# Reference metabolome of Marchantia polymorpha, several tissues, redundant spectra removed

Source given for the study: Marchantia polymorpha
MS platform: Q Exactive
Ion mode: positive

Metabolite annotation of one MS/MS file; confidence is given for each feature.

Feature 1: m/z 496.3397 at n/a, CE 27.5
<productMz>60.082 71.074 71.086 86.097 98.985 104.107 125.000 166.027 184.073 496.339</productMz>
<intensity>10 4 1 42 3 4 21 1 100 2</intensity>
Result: [M+H]+ of LPC 16:0, C24H50NO7P (rule-based lipid annotation).
Annotated peaks: 496.339 C24H51NO7P+ (precursor) | 184.073 C5H15NO4P+ | 125.000 C2H6O4P+ | 86.097 C5H12N+ | 60.082 C3H10N+

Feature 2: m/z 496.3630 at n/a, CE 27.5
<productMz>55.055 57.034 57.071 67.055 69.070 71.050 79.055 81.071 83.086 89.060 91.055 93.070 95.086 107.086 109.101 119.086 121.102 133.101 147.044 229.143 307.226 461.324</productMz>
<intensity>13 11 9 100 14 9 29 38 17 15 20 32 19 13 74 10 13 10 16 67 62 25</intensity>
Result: Ion C28H50NO6+, likely [M+NH4]+ of C28H46O6; structure open. Confidence 0.98.
Annotated peaks: 229.143 C12H21O4+ | 147.044 C9H7O2+ | 133.101 C10H13+ | 121.102 C9H13+ | 119.086 C9H11+ | 109.101 C8H13+ | 107.086 C8H11+ | 95.086 C7H11+ | 93.070 C7H9+ | 91.055 C7H7+ | 83.086 C6H11+ | 81.071 C6H9+ | 79.055 C6H7+ | 71.050 C4H7O+ | 69.070 C5H9+ | 67.055 C5H7+ | 57.071 C4H9+ | 57.034 C3H5O+ | 55.055 C4H7+

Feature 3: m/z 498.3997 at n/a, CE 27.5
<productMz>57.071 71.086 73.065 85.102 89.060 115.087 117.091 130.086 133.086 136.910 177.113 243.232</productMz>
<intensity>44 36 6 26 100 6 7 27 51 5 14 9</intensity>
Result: The ion is C25H56NO8+. Likely class: Organooxygen compounds. Confidence 1.00.
Annotated peaks: 243.232 C15H31O2+ | 177.113 C8H17O4+ | 133.086 C6H13O3+ | 117.091 C6H13O2+ | 89.060 C4H9O2+ | 85.102 C6H13+ | 73.065 C4H9O+ | 71.086 C5H11+ | 57.071 C4H9+

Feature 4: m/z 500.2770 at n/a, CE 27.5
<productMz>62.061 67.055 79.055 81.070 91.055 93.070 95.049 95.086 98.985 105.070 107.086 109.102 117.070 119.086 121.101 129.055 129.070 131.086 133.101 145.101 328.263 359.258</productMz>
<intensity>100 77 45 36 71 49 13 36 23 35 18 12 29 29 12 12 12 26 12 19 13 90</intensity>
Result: [M+H]+ of LPE 20:5, C25H42NO7P (rule-based lipid annotation).
Annotated peaks: 359.258 C23H35O3+ loss of C2H8NO4P | 145.101 C11H13+ | 133.101 C10H13+ | 131.086 C10H11+ | 129.070 C10H9+ | 129.055 C6H9O3+ | 121.101 C9H13+ | 119.086 C9H11+ | 117.070 C9H9+ | 109.102 C8H13+ | 107.086 C8H11+ | 105.070 C8H9+ | 98.985 H4O4P+ | 95.086 C7H11+ | 95.049 C6H7O+ | 93.070 C7H9+ | 91.055 C7H7+ | 81.070 C6H9+ | 79.055 C6H7+ | 67.055 C5H7+ | 62.061 C2H8NO+

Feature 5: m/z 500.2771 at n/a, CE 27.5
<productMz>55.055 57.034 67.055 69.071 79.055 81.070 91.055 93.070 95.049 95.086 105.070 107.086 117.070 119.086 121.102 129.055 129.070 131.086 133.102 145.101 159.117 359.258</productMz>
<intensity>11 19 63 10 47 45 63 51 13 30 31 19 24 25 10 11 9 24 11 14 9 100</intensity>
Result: LPE 20:5, C25H42NO7P, [M+H]+; lysophosphatidylethanolamine by its class-specific fragments.
Annotated peaks: 159.117 C12H15+ | 145.101 C11H13+ | 133.102 C10H13+ | 131.086 C10H11+ | 129.070 C10H9+ | 129.055 C6H9O3+ | 121.102 C9H13+ | 119.086 C9H11+ | 117.070 C9H9+ | 107.086 C8H11+ | 105.070 C8H9+ | 95.086 C7H11+ | 95.049 C6H7O+ | 93.070 C7H9+ | 91.055 C7H7+ | 81.070 C6H9+ | 79.055 C6H7+ | 69.071 C5H9+ | 67.055 C5H7+ | 57.034 C3H5O+ | 55.055 C4H7+

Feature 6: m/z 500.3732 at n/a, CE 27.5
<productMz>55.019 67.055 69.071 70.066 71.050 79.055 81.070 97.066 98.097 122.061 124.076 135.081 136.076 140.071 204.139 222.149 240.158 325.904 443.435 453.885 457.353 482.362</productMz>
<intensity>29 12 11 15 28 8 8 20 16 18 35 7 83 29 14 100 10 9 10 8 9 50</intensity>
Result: The ion is C31H50NO4+. Confidence 0.93.
Annotated peaks: 222.149 C13H20NO2+ | 204.139 C13H18NO+ | 140.071 C7H10NO2+ | 136.076 C8H10NO+ | 135.081 C9H11O+ | 124.076 C7H10NO+ | 122.061 C7H8NO+ | 98.097 C6H12N+ | 97.066 C6H9O+ | 81.070 C6H9+ | 79.055 C6H7+ | 71.050 C4H7O+ | 70.066 C4H8N+ | 69.071 C5H9+ | 67.055 C5H7+ | 55.019 C3H3O+

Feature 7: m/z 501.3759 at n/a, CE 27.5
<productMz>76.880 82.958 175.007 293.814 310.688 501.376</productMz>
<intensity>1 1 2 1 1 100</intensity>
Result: Unknown.

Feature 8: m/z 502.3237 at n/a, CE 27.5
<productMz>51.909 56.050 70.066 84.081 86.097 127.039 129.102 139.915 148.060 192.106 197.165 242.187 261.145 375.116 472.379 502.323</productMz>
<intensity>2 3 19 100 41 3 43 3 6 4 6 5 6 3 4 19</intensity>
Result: Ion C23H44N5O7+, likely [M+H]+ of C23H43N5O7; structure open. Confidence 0.92.
Annotated peaks: 502.323 C23H44N5O7+ (precursor) | 261.145 C11H21N2O5+ | 242.187 C12H24N3O2+ | 197.165 C11H21N2O+ | 129.102 C6H13N2O+ | 86.097 C5H12N+ | 84.081 C5H10N+ | 70.066 C4H8N+

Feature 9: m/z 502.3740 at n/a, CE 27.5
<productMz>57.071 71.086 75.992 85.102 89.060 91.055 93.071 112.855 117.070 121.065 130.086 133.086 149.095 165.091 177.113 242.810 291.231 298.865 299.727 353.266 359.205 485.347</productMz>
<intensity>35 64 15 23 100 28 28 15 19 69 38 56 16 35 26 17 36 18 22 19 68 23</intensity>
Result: The ion is C27H52NO7+. Confidence 0.91.
Annotated peaks: 165.091 C10H13O2+ | 121.065 C8H9O+ | 117.070 C9H9+ | 93.071 C7H9+ | 91.055 C7H7+ | 85.102 C6H13+ | 71.086 C5H11+ | 57.071 C4H9+

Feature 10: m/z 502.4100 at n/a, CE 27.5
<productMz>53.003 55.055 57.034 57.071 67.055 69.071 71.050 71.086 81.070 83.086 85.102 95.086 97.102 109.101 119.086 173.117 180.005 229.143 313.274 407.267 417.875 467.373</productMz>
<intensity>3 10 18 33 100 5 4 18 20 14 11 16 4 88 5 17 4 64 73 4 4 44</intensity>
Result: Ion formula probably C28H56NO6+.
Annotated peaks: 313.274 C19H37O3+ loss of C9H19NO3 | 229.143 C12H21O4+ | 173.117 C9H17O3+ | 119.086 C9H11+ | 109.101 C8H13+ | 95.086 C7H11+ | 85.102 C6H13+ | 83.086 C6H11+ | 81.070 C6H9+ | 71.086 C5H11+ | 69.071 C5H9+ | 67.055 C5H7+ | 57.071 C4H9+ | 57.034 C3H5O+ | 55.055 C4H7+

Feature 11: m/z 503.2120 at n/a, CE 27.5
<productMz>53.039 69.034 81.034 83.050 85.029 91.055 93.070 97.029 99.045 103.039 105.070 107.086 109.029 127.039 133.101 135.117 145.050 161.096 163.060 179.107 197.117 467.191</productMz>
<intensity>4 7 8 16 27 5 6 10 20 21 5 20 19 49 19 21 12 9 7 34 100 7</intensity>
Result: Ion C23H35O12+, likely [M+H]+ of C23H34O12; structure open. Likely class: Saccharolipids. Confidence 0.87.
Annotated peaks: 467.191 C23H31O10+ loss of 2 H2O | 197.117 C11H17O3+ | 179.107 C11H15O2+ | 163.060 C6H11O5+ | 161.096 C11H13O+ | 145.050 C6H9O4+ | 135.117 C10H15+ | 133.101 C10H13+ | 127.039 C6H7O3+ | 109.029 C6H5O2+ | 107.086 C8H11+ | 105.070 C8H9+ | 103.039 C4H7O3+ | 99.045 C5H7O2+ | 97.029 C5H5O2+ | 93.070 C7H9+ | 91.055 C7H7+ | 85.029 C4H5O2+ | 83.050 C5H7O+ | 81.034 C5H5O+ | 69.034 C4H5O+

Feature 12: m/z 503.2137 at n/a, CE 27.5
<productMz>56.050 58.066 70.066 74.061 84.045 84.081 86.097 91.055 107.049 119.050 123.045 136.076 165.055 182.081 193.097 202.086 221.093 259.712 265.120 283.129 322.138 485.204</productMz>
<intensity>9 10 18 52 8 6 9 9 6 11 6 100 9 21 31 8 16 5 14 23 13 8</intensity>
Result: Ion C24H31N4O8+, likely [M+H]+ of C24H30N4O8; structure open. Likely class: Polypeptides. Confidence 0.96.
Structure candidates for C24H30N4O8 [M+H]+, most likely first: CC(O)C(NC(=O)C(Cc1ccc(O)cc1)NC(=O)CN)C(=O)NC(Cc1ccc(O)cc1)C(=O)O (in silico): 0.22 | none of these: 0.78
Annotated peaks: 485.204 C24H29N4O7+ loss of H2O | 283.129 C13H19N2O5+ | 265.120 C13H17N2O4+ | 221.093 C11H13N2O3+ | 202.086 C12H12NO2+ | 193.097 C10H13N2O2+ | 182.081 C9H12NO3+ | 165.055 C9H9O3+ | 136.076 C8H10NO+ | 123.045 C7H7O2+ | 119.050 C8H7O+ | 107.049 C7H7O+ | 91.055 C7H7+ | 86.097 C5H12N+ | 84.081 C5H10N+ | 84.045 C4H6NO+ | 74.061 C3H8NO+ | 70.066 C4H8N+ | 58.066 C3H8N+ | 56.050 C3H6N+

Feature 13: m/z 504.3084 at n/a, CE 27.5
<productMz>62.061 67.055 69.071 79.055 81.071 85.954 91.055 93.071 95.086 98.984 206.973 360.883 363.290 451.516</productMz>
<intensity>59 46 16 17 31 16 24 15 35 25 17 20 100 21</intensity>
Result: Lipid: LPE 20:3 (C25H46NO7P, [M+H]+). Double-bond position and branching are not determined.
Annotated peaks: 363.290 C23H39O3+ loss of C2H8NO4P | 98.984 H4O4P+ | 95.086 C7H11+ | 93.071 C7H9+ | 91.055 C7H7+ | 81.071 C6H9+ | 79.055 C6H7+ | 69.071 C5H9+ | 67.055 C5H7+ | 62.061 C2H8NO+

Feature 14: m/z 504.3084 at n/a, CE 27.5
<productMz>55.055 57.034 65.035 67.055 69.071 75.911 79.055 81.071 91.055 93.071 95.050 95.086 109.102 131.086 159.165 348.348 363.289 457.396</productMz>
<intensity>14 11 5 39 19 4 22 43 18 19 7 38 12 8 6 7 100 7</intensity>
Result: [M+H]+ of LPE 20:3, C25H46NO7P (rule-based lipid annotation).
Annotated peaks: 131.086 C10H11+ | 109.102 C8H13+ | 95.086 C7H11+ | 95.050 C6H7O+ | 93.071 C7H9+ | 91.055 C7H7+ | 81.071 C6H9+ | 79.055 C6H7+ | 69.071 C5H9+ | 67.055 C5H7+ | 57.034 C3H5O+ | 55.055 C4H7+

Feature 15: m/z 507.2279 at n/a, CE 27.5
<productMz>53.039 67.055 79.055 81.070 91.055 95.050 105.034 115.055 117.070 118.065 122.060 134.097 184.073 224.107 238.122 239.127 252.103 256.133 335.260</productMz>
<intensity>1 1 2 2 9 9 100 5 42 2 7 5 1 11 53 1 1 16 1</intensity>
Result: [M+H]+ of Asperphenamate (C32H30N2O4); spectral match. O=C(NC(COC(=O)C(Cc1ccccc1)NC(=O)c1ccccc1)Cc1ccccc1)c1ccccc1. (Carboxylic acids and derivatives).
Annotated peaks: 256.133 C16H18NO2+ | 252.103 C16H14NO2+ | 238.122 C16H16NO+ (*CC(Cc1ccccc1)NC(=O)c1ccccc1) | 224.107 C15H14NO+ (*C(Cc1ccccc1)NC(=O)c1ccccc1) | 134.097 C9H12N+ | 122.060 C7H8NO+ (*NC(=O)c1ccccc1) | 117.070 C9H9+ | 115.055 C9H7+ | 105.034 C7H5O+ benzoyl | 95.050 C6H7O+ | 91.055 C7H7+ benzyl/tropylium | 79.055 C6H7+ (*c1ccccc1)

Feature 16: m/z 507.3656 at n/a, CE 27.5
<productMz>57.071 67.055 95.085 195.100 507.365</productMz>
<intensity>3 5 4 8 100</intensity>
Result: The ion is C28H52NaO6+. Confidence 0.91.
Annotated peaks: 507.365 C28H52NaO6+ (precursor) | 195.100 C9H16NaO3+ | 95.085 C7H11+ | 67.055 C5H7+ | 57.071 C4H9+

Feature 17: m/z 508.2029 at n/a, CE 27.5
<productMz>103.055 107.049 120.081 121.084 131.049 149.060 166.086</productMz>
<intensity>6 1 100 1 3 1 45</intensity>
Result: Precursor ion composition C21H34NO13+; no structure assigned.
Annotated peaks: 166.086 C9H12NO2+ | 103.055 C8H7+

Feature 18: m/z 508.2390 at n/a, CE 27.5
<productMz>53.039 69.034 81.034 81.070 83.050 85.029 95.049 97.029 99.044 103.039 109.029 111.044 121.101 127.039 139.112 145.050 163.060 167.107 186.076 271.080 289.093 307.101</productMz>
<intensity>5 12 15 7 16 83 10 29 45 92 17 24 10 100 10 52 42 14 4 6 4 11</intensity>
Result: Ion C22H38NO12+, likely [M+NH4]+ of C22H34O12; structure open. Confidence 0.99.
Structure candidates for C22H34O12 [M+NH4]+, most likely first: C=CC(C)(CCC=C(C)C(=O)O)OC1OC(COC(=O)CC(C)(O)CC(=O)O)C(O)C(O)C1O (in silico): 0.13 | jasminoside R, CC1=C(C(=O)OC2OC(COC3OC(CO)C(O)C(O)C3O)C(O)C(O)C2O)C(C)(C)CC=C1: 0.04 | none of these: 0.83
Annotated peaks: 289.093 C12H17O8+ | 186.076 C8H12NO4+ | 167.107 C10H15O2+ | 163.060 C6H11O5+ | 145.050 C6H9O4+ | 139.112 C9H15O+ | 127.039 C6H7O3+ | 121.101 C9H13+ | 111.044 C6H7O2+ | 109.029 C6H5O2+ | 103.039 C4H7O3+ | 99.044 C5H7O2+ | 97.029 C5H5O2+ | 95.049 C6H7O+ | 85.029 C4H5O2+ | 83.050 C5H7O+ | 81.070 C6H9+ | 81.034 C5H5O+ | 69.034 C4H5O+ | 53.039 C4H5+

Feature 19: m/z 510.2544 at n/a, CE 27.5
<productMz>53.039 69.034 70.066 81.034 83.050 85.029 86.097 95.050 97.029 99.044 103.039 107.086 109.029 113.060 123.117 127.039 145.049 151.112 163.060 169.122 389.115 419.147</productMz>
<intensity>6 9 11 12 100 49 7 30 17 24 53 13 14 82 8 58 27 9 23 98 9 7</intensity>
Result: Ion C22H40NO12+, likely [M+NH4]+ of C22H36O12; structure open. Confidence 1.00.
Annotated peaks: 169.122 C10H17O2+ | 163.060 C6H11O5+ | 151.112 C10H15O+ | 145.049 C6H9O4+ | 127.039 C6H7O3+ | 123.117 C9H15+ | 113.060 C6H9O2+ | 109.029 C6H5O2+ | 107.086 C8H11+ | 103.039 C4H7O3+ | 99.044 C5H7O2+ | 97.029 C5H5O2+ | 95.050 C6H7O+ | 85.029 C4H5O2+ | 83.050 C5H7O+ | 81.034 C5H5O+ | 69.034 C4H5O+ | 53.039 C4H5+

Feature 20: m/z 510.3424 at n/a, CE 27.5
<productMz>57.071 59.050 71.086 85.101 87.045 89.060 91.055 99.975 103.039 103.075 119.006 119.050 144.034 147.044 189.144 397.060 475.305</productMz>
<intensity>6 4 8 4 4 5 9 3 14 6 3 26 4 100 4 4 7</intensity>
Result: Ion C28H48NO7+, likely [M+NH4]+ of C28H44O7; structure open. Likely class: Cinnamic acids and derivatives. Confidence 0.96.
Annotated peaks: 147.044 C9H7O2+ | 119.050 C8H7O+ | 103.075 C5H11O2+ | 103.039 C4H7O3+ | 91.055 C7H7+ | 87.045 C4H7O2+ | 71.086 C5H11+ | 57.071 C4H9+
